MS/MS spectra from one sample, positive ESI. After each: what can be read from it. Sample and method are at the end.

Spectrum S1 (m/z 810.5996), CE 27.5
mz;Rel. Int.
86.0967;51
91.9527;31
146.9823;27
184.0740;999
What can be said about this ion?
C46H85NO8P+; most likely C46H84NO8P as [M+H]+. No structure assigned. Retention time: 14.8 min.
Assigned peaks: 184.0740 C5H15NO4P+ | 86.0967 C5H12N+

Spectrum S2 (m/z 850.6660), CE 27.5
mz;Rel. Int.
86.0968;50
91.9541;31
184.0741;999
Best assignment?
[M+H]+ of PC O-42:5, C50H92NO7P (rule-based lipid annotation). Retention time: 14.9 min.
Assigned peaks: 184.0741 C5H15NO4P+ | 86.0968 C5H12N+

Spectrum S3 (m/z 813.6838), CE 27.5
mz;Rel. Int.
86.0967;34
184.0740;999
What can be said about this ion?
Lipid: SM 42:2;O2 (C47H93N2O6P, [M+H]+). Sum composition; the individual chains are not resolved. Retention time: 15.0 min.
Assigned peaks: 184.0740 C5H15NO4P+

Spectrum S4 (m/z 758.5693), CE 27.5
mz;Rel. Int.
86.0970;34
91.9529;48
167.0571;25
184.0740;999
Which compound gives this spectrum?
[M+H]+ of PC 34:2, C42H80NO8P (rule-based lipid annotation). Retention time: 15.0 min.
Assigned peaks: 184.0740 C5H15NO4P+

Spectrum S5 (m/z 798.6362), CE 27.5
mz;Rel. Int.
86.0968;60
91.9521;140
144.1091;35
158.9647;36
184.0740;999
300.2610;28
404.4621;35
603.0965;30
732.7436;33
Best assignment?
[M+H]+ of PC O-38:3, C46H88NO7P (rule-based lipid annotation). Retention time: 15.0 min.
Assigned peaks: 184.0740 C5H15NO4P+ | 86.0968 C5H12N+

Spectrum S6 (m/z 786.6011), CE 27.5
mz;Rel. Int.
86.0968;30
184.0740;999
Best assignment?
[M+H]+ of PC 36:2, C44H84NO8P (rule-based lipid annotation). Retention time: 15.2 min.
Assigned peaks: 184.0740 C5H15NO4P+

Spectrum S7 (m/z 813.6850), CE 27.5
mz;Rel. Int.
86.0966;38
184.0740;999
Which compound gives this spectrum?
Lipid: SM 42:2;O2 (C47H93N2O6P, [M+H]+). Retention time: 15.4 min.
Assigned peaks: 184.0740 C5H15NO4P+

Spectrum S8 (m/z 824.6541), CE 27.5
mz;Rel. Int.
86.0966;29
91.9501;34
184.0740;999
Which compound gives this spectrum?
[M+H]+ of PC O-40:4, C48H90NO7P (rule-based lipid annotation). Sum composition; the individual chains are not resolved. Retention time: 15.4 min.
Assigned peaks: 184.0740 C5H15NO4P+

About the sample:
Organism or sample type: Mus musculus
MS platform: Thermo Q Exactive Orbitrap
This injection: material: blood plasma; medium: high-fat diet; treatment: vehicle; sample source: Plasma
Data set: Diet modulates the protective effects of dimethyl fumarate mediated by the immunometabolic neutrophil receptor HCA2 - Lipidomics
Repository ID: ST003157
